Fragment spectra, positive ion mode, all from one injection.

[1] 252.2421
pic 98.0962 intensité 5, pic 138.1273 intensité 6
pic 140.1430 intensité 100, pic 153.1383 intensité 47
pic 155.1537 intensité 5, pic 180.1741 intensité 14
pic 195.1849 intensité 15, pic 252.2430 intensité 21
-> Ion C15H30N3+, likely [M+H]+ of C15H29N3; structure open. Observed at 4440 s.
Annotated peaks: 252.2430: C15H30N3+ (precursor); 195.1849: C12H23N2+ (C3H7N lost); 180.1741: C12H22N+ (C3H8N2 lost); 155.1537: C9H19N2+ (C6H11N lost); 153.1383: C9H17N2+ (C6H13N lost); 140.1430: C9H18N+; 138.1273: C9H16N+; 98.0962: C6H12N+

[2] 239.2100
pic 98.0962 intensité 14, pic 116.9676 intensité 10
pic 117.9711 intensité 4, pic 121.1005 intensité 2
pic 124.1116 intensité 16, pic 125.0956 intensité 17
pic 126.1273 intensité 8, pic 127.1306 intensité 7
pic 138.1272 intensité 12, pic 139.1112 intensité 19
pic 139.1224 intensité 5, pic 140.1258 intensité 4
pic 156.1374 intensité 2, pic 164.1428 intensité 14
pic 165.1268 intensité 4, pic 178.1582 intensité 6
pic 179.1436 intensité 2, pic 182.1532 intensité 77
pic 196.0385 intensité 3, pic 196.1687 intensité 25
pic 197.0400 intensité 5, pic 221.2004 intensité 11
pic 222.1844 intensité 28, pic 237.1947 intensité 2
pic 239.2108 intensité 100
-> Ion C14H27N2O+, likely [M+H]+ of C14H26N2O; structure open. Observed at 4498 s.
Annotated peaks: 239.2108: C14H27N2O+ (precursor); 222.1844: C14H24NO+ (NH3 lost); 221.2004: C14H25N2+ (H2O lost); 196.1687: C12H22NO+ (C2H5N lost); 182.1532: C11H20NO+ (C3H7N lost); 178.1582: C12H20N+ (C2H7NO lost); 165.1268: C11H17O+ (C3H10N2 lost); 164.1428: C11H18N+ (C3H9NO lost); 139.1224: C8H15N2+; 139.1112: C9H15O+; 138.1272: C9H16N+; 126.1273: C8H16N+; 125.0956: C8H13O+; 124.1116: C8H14N+; 98.0962: C6H12N+

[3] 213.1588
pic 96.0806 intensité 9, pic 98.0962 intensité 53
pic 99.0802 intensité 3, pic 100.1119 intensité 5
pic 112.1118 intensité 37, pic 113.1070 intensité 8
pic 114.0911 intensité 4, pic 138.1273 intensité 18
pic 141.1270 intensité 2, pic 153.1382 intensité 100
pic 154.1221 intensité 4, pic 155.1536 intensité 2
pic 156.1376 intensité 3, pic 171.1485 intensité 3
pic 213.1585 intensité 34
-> Ion C11H21N2O2+, likely [M+H]+ of C11H20N2O2; structure open. Observed at 4569 s.
Annotated peaks: 213.1585: C11H21N2O2+ (precursor); 154.1221: C9H16NO+ (C2H5NO lost); 153.1382: C9H17N2+ (C2H4O2 lost); 138.1273: C9H16N+ (C2H5NO2 lost); 114.0911: C6H12NO+ (C5H9NO lost); 113.1070: C6H13N2+; 112.1118: C7H14N+; 100.1119: C6H14N+; 98.0962: C6H12N+; 96.0806: C6H10N+

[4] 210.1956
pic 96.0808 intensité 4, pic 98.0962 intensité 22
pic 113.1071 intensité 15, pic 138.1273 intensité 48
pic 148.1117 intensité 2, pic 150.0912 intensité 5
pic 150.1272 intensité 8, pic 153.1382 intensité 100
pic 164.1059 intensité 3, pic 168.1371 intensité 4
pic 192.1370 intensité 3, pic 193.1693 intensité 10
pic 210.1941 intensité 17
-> Ion C12H24N3+, likely [M+H]+ of C12H23N3; structure open. Observed at 4550 s.
Annotated peaks: 210.1941: C12H24N3+ (precursor); 193.1693: C12H21N2+ (NH3 lost); 153.1382: C9H17N2+ (C3H7N lost); 150.1272: C10H16N+ (C2H8N2 lost); 138.1273: C9H16N+ (C3H8N2 lost); 113.1071: C6H13N2+ (C6H11N lost); 98.0962: C6H12N+

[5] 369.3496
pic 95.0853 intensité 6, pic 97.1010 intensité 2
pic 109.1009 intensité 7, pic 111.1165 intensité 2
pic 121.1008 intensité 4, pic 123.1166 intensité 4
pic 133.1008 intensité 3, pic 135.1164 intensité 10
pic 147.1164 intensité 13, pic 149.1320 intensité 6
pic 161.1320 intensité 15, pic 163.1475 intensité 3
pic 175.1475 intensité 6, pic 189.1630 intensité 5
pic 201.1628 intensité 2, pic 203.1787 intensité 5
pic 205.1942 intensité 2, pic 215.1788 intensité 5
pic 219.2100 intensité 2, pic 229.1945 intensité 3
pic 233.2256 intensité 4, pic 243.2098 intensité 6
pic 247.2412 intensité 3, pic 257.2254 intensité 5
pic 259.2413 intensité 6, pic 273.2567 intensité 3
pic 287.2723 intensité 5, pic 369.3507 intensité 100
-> Ion formula C27H45+; adduct and structure open. Likely class: Steroids and steroid derivatives. Observed at 4562 s.
Annotated peaks: 369.3507: C27H45+ (precursor); 287.2723: C21H35+ (C6H10 lost); 273.2567: C20H33+ (C7H12 lost); 259.2413: C19H31+; 257.2254: C19H29+; 247.2412: C18H31+; 243.2098: C18H27+; 233.2256: C17H29+; 229.1945: C17H25+; 219.2100: C16H27+; 215.1788: C16H23+; 205.1942: C15H25+; 203.1787: C15H23+; 201.1628: C15H21+; 189.1630: C14H21+; 175.1475: C13H19+; 163.1475: C12H19+; 161.1320: C12H17+; 149.1320: C11H17+; 147.1164: C11H15+; 135.1164: C10H15+; 133.1008: C10H13+; 123.1166: C9H15+; 121.1008: C9H13+; 111.1165: C8H15+; 109.1009: C8H13+; 97.1010: C7H13+; 95.0853: C7H11+

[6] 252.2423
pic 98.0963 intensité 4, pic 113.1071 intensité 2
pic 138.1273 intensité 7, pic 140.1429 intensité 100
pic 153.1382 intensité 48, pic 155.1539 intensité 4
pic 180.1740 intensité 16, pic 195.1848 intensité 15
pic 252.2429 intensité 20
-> Ion C15H30N3+, likely [M+H]+ of C15H29N3; structure open. Observed at 4502 s.
Annotated peaks: 252.2429: C15H30N3+ (precursor); 195.1848: C12H23N2+ (C3H7N lost); 180.1740: C12H22N+ (C3H8N2 lost); 155.1539: C9H19N2+ (C6H11N lost); 153.1382: C9H17N2+ (C6H13N lost); 140.1429: C9H18N+; 138.1273: C9H16N+; 98.0963: C6H12N+

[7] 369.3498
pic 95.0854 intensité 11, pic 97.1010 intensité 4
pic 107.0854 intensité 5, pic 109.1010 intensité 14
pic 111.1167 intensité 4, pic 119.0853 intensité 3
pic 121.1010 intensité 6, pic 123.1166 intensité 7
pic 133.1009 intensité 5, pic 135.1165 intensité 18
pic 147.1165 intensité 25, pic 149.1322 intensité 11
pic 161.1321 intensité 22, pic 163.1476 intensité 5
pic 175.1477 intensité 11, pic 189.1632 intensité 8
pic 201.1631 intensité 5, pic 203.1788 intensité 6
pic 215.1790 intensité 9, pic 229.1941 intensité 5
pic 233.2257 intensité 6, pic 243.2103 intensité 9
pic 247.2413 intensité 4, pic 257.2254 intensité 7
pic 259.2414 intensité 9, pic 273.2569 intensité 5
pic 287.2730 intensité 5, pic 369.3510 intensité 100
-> Ion formula C27H45+; adduct and structure open. Likely class: Steroids and steroid derivatives. Observed at 4497 s.
Annotated peaks: 369.3510: C27H45+ (precursor); 287.2730: C21H35+ (C6H10 lost); 273.2569: C20H33+ (C7H12 lost); 259.2414: C19H31+; 257.2254: C19H29+; 247.2413: C18H31+; 243.2103: C18H27+; 233.2257: C17H29+; 229.1941: C17H25+; 215.1790: C16H23+; 203.1788: C15H23+; 201.1631: C15H21+; 189.1632: C14H21+; 175.1477: C13H19+; 163.1476: C12H19+; 161.1321: C12H17+; 149.1322: C11H17+; 147.1165: C11H15+; 135.1165: C10H15+; 133.1009: C10H13+; 123.1166: C9H15+; 121.1010: C9H13+; 119.0853: C9H11+; 111.1167: C8H15+; 109.1010: C8H13+; 107.0854: C8H11+; 97.1010: C7H13+; 95.0854: C7H11+

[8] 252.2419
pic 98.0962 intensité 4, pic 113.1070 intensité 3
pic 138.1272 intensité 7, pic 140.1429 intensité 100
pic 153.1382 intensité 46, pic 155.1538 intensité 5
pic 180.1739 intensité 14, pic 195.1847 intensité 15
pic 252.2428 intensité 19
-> Ion C15H30N3+, likely [M+H]+ of C15H29N3; structure open. Observed at 4563 s.
Annotated peaks: 252.2428: C15H30N3+ (precursor); 195.1847: C12H23N2+ (C3H7N lost); 180.1739: C12H22N+ (C3H8N2 lost); 155.1538: C9H19N2+ (C6H11N lost); 153.1382: C9H17N2+ (C6H13N lost); 140.1429: C9H18N+; 138.1272: C9H16N+

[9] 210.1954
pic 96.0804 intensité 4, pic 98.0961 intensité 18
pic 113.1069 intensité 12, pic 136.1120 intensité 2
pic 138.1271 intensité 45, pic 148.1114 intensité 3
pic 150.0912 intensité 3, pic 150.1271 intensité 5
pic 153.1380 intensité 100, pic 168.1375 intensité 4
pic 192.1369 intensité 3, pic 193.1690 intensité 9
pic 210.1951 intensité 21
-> Ion C12H24N3+, likely [M+H]+ of C12H23N3; structure open. Observed at 4611 s.
Annotated peaks: 210.1951: C12H24N3+ (precursor); 193.1690: C12H21N2+ (NH3 lost); 153.1380: C9H17N2+ (C3H7N lost); 150.1271: C10H16N+ (C2H8N2 lost); 138.1271: C9H16N+ (C3H8N2 lost); 113.1069: C6H13N2+ (C6H11N lost); 98.0961: C6H12N+; 96.0804: C6H10N+

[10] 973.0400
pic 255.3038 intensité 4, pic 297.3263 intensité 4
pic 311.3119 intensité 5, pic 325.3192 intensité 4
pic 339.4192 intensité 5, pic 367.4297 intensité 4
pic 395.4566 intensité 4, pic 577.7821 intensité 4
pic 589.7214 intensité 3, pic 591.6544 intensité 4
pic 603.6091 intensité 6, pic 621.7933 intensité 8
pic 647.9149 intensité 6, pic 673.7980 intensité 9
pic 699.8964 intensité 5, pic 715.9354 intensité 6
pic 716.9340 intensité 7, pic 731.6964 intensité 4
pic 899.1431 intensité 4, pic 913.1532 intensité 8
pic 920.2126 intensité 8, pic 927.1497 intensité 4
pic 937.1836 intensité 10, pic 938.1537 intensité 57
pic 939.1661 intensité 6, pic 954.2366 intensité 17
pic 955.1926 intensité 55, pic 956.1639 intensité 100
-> Not annotated. Observed at 4470 s.

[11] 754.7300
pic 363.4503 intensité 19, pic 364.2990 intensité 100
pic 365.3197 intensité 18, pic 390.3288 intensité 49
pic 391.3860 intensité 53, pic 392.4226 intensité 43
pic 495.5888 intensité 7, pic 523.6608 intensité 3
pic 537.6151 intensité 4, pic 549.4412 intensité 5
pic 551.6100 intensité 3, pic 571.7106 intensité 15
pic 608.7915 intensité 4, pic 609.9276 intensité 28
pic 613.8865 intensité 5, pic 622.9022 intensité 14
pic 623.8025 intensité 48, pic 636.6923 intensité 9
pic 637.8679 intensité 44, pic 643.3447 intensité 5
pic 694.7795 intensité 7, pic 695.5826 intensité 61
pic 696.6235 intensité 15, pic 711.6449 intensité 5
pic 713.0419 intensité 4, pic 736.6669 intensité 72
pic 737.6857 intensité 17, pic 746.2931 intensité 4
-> Unknown. Observed at 4557 s.

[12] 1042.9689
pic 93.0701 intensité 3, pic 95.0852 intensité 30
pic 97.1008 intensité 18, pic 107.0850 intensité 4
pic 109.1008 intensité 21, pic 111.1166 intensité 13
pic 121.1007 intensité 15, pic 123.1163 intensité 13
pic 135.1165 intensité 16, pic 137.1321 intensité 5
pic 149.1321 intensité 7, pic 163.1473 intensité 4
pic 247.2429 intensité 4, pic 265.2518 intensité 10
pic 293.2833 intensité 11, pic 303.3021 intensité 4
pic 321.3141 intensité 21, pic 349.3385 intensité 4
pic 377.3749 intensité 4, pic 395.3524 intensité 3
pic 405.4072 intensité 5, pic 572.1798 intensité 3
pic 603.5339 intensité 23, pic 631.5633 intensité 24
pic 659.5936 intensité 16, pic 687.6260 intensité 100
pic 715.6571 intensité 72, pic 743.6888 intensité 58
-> Ion C67H128NO6+, likely [M+NH4]+ of C67H124O6; structure open. Likely class: Glycerolipids. Observed at 4459 s.
Annotated peaks: 743.6888: C49H91O4+; 715.6571: C47H87O4+; 687.6260: C45H83O4+; 659.5936: C43H79O4+; 631.5633: C41H75O4+; 603.5339: C39H71O4+; 405.4072: C28H53O+; 377.3749: C26H49O+; 321.3141: C22H41O+; 293.2833: C20H37O+; 265.2518: C18H33O+; 149.1321: C11H17+; 137.1321: C10H17+; 135.1165: C10H15+; 123.1163: C9H15+; 121.1007: C9H13+; 111.1166: C8H15+; 109.1008: C8H13+; 97.1008: C7H13+; 95.0852: C7H11+

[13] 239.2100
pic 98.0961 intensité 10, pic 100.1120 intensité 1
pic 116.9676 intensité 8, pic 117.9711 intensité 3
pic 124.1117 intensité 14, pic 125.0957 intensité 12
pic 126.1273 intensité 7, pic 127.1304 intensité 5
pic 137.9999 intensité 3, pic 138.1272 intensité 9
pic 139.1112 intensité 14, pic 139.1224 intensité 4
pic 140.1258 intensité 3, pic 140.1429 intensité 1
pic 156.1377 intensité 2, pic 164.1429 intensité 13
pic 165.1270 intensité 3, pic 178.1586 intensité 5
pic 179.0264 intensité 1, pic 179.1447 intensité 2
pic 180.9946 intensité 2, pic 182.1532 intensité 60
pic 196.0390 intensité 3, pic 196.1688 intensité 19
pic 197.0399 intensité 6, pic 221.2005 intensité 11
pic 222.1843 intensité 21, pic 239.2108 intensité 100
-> Ion C14H27N2O+, likely [M+H]+ of C14H26N2O; structure open. Observed at 4626 s.
Annotated peaks: 239.2108: C14H27N2O+ (precursor); 222.1843: C14H24NO+ (NH3 lost); 221.2005: C14H25N2+ (H2O lost); 196.1688: C12H22NO+ (C2H5N lost); 182.1532: C11H20NO+ (C3H7N lost); 178.1586: C12H20N+ (C2H7NO lost); 165.1270: C11H17O+ (C3H10N2 lost); 164.1429: C11H18N+ (C3H9NO lost); 139.1224: C8H15N2+; 139.1112: C9H15O+; 138.1272: C9H16N+; 126.1273: C8H16N+; 125.0957: C8H13O+; 124.1117: C8H14N+; 98.0961: C6H12N+

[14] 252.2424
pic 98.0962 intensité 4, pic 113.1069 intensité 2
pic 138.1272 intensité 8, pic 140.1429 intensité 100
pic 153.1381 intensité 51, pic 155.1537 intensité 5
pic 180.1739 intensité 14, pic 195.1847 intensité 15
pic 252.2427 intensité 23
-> Ion C15H30N3+, likely [M+H]+ of C15H29N3; structure open. Observed at 4624 s.
Annotated peaks: 252.2427: C15H30N3+ (precursor); 195.1847: C12H23N2+ (C3H7N lost); 180.1739: C12H22N+ (C3H8N2 lost); 155.1537: C9H19N2+ (C6H11N lost); 153.1381: C9H17N2+ (C6H13N lost); 140.1429: C9H18N+; 138.1272: C9H16N+

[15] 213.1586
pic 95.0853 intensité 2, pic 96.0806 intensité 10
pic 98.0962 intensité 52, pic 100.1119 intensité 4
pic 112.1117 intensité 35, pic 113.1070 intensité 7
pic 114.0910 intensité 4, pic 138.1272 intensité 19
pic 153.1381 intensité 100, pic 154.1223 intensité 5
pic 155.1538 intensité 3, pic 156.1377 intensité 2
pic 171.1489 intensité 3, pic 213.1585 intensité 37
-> Ion C11H21N2O2+, likely [M+H]+ of C11H20N2O2; structure open. Observed at 4442 s.
Annotated peaks: 213.1585: C11H21N2O2+ (precursor); 154.1223: C9H16NO+ (C2H5NO lost); 153.1381: C9H17N2+ (C2H4O2 lost); 138.1272: C9H16N+ (C2H5NO2 lost); 113.1070: C6H13N2+; 112.1117: C7H14N+; 100.1119: C6H14N+; 98.0962: C6H12N+; 96.0806: C6H10N+

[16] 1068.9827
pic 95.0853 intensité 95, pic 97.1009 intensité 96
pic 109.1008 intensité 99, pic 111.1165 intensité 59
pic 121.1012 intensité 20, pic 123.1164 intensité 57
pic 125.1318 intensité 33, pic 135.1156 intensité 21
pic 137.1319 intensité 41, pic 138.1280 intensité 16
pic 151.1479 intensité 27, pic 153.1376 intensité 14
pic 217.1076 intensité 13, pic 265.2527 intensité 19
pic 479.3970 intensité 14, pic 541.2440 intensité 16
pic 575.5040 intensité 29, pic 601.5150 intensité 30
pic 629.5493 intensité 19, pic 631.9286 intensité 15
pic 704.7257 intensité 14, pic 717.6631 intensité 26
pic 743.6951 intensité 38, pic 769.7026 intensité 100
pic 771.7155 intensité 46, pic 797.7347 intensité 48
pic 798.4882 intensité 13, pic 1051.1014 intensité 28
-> Ion formula C69H130NO6+; adduct and structure open. Likely class: Glycerolipids. Observed at 4475 s.
Annotated peaks: 797.7347: C53H97O4+; 769.7026: C51H93O4+; 717.6631: C46H87NO4+•; 704.7257: C47H94NO2+; 629.5493: C41H73O4+; 601.5150: C39H69O4+; 479.3970: C29H53NO4+•; 265.2527: C18H33O+; 217.1076: C10H17O5+; 151.1479: C11H19+; 137.1319: C10H17+; 135.1156: C10H15+; 125.1318: C9H17+; 123.1164: C9H15+; 121.1012: C9H13+; 111.1165: C8H15+; 109.1008: C8H13+; 97.1009: C7H13+; 95.0853: C7H11+

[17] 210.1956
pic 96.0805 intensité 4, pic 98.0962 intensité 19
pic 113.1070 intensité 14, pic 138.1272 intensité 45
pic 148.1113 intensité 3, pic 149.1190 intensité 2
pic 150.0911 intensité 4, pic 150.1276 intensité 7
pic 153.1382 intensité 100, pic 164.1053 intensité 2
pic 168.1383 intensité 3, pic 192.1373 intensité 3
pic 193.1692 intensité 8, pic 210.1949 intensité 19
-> Ion C12H24N3+, likely [M+H]+ of C12H23N3; structure open. Observed at 4487 s.
Annotated peaks: 210.1949: C12H24N3+ (precursor); 193.1692: C12H21N2+ (NH3 lost); 153.1382: C9H17N2+ (C3H7N lost); 150.1276: C10H16N+ (C2H8N2 lost); 138.1272: C9H16N+ (C3H8N2 lost); 113.1070: C6H13N2+ (C6H11N lost); 98.0962: C6H12N+

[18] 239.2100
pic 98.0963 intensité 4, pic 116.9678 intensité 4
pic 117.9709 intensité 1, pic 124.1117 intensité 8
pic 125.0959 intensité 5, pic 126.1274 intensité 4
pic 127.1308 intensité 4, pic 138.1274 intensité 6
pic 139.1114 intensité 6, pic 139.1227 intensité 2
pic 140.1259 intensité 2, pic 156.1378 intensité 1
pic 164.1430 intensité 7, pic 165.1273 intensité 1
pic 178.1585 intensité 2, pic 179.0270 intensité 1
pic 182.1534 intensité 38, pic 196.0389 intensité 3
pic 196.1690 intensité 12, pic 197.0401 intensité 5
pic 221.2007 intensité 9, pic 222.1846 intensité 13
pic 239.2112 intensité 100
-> Ion C14H27N2O+, likely [M+H]+ of C14H26N2O; structure open. Observed at 4563 s.
Annotated peaks: 239.2112: C14H27N2O+ (precursor); 222.1846: C14H24NO+ (NH3 lost); 221.2007: C14H25N2+ (H2O lost); 196.1690: C12H22NO+ (C2H5N lost); 182.1534: C11H20NO+ (C3H7N lost); 178.1585: C12H20N+ (C2H7NO lost); 164.1430: C11H18N+ (C3H9NO lost); 139.1227: C8H15N2+; 139.1114: C9H15O+; 138.1274: C9H16N+; 126.1274: C8H16N+; 125.0959: C8H13O+; 124.1117: C8H14N+; 98.0963: C6H12N+

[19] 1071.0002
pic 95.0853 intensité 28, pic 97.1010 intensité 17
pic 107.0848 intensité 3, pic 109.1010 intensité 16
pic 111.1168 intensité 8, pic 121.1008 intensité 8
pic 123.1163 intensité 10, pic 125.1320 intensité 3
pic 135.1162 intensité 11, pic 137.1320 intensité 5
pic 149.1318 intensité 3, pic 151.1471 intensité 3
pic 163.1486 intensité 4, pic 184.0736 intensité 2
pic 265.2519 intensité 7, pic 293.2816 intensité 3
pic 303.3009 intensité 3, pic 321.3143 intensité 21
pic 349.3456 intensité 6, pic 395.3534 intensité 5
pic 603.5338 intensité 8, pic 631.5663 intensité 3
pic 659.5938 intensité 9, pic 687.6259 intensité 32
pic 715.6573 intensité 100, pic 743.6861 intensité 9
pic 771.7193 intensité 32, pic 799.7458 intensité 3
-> Ion C69H132NO6+, likely [M+NH4]+ of C69H128O6; structure open. Likely class: Glycerolipids. Observed at 4491 s.
Annotated peaks: 771.7193: C51H95O4+; 743.6861: C49H91O4+; 715.6573: C47H87O4+; 687.6259: C45H83O4+; 659.5938: C43H79O4+; 603.5338: C39H71O4+; 349.3456: C24H45O+; 321.3143: C22H41O+; 265.2519: C18H33O+; 137.1320: C10H17+; 135.1162: C10H15+; 123.1163: C9H15+; 121.1008: C9H13+; 111.1168: C8H15+; 109.1010: C8H13+; 97.1010: C7H13+; 95.0853: C7H11+

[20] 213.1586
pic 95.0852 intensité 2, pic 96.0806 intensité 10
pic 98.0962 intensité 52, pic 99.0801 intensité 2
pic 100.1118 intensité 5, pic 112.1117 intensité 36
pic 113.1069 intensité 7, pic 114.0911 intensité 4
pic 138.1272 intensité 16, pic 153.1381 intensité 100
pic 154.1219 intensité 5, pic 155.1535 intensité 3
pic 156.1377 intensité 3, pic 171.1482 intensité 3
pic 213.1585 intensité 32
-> Ion C11H21N2O2+, likely [M+H]+ of C11H20N2O2; structure open. Observed at 4509 s.
Annotated peaks: 213.1585: C11H21N2O2+ (precursor); 154.1219: C9H16NO+ (C2H5NO lost); 153.1381: C9H17N2+ (C2H4O2 lost); 138.1272: C9H16N+ (C2H5NO2 lost); 113.1069: C6H13N2+; 112.1117: C7H14N+; 100.1118: C6H14N+; 98.0962: C6H12N+; 96.0806: C6H10N+

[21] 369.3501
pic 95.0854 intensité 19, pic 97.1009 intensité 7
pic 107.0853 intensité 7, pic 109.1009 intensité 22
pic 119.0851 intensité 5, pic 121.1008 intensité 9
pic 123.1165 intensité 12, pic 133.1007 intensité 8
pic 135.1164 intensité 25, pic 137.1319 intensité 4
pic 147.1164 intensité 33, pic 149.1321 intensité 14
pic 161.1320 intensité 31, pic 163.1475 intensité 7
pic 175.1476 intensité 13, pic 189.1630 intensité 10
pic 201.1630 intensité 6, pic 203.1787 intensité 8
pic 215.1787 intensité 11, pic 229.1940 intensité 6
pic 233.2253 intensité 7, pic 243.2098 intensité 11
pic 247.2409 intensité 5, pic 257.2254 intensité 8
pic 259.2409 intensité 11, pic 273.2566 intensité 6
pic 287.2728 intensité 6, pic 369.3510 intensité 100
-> Ion formula C27H45+; adduct and structure open. Likely class: Steroids and steroid derivatives. Observed at 4626 s.
Annotated peaks: 369.3510: C27H45+ (precursor); 287.2728: C21H35+ (C6H10 lost); 273.2566: C20H33+ (C7H12 lost); 259.2409: C19H31+; 257.2254: C19H29+; 247.2409: C18H31+; 243.2098: C18H27+; 233.2253: C17H29+; 229.1940: C17H25+; 215.1787: C16H23+; 203.1787: C15H23+; 201.1630: C15H21+; 189.1630: C14H21+; 175.1476: C13H19+; 163.1475: C12H19+; 161.1320: C12H17+; 149.1321: C11H17+; 147.1164: C11H15+; 137.1319: C10H17+; 135.1164: C10H15+; 133.1007: C10H13+; 123.1165: C9H15+; 121.1008: C9H13+; 119.0851: C9H11+; 109.1009: C8H13+; 107.0853: C8H11+; 97.1009: C7H13+; 95.0854: C7H11+

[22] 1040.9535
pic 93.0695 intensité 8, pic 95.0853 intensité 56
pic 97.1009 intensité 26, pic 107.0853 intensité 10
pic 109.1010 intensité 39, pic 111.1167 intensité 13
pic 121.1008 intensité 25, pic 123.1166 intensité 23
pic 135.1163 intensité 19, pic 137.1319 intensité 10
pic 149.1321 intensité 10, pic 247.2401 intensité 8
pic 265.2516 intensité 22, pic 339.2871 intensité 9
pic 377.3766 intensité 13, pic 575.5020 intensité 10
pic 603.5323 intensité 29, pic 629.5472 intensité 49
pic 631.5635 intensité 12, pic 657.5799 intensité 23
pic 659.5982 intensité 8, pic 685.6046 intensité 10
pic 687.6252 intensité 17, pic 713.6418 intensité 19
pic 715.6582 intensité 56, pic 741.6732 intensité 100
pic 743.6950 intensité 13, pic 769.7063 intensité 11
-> Ion C67H126NO6+, likely [M+NH4]+ of C67H122O6; structure open. Likely class: Glycerolipids. Observed at 4433 s.
Annotated peaks: 769.7063: C51H93O4+; 741.6732: C49H89O4+; 715.6582: C47H87O4+; 713.6418: C47H85O4+; 687.6252: C45H83O4+; 659.5982: C43H79O4+; 657.5799: C43H77O4+; 631.5635: C41H75O4+; 629.5472: C41H73O4+; 603.5323: C39H71O4+; 575.5020: C37H67O4+; 377.3766: C26H49O+; 339.2871: C21H39O3+; 265.2516: C18H33O+; 247.2401: C18H31+; 149.1321: C11H17+; 137.1319: C10H17+; 135.1163: C10H15+; 123.1166: C9H15+; 121.1008: C9H13+; 111.1167: C8H15+; 109.1010: C8H13+; 107.0853: C8H11+; 97.1009: C7H13+; 95.0853: C7H11+; 93.0695: C7H9+

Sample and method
Organism: Homo sapiens
Instrument: LTQ Orbitrap Velos
Study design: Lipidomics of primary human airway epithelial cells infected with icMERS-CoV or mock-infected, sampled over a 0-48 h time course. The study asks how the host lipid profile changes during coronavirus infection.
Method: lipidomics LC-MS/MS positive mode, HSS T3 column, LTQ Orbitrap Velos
Treatment: icMERS-CoV infection
Time: 24 h
Material: primary human airway epithelial cells
Title: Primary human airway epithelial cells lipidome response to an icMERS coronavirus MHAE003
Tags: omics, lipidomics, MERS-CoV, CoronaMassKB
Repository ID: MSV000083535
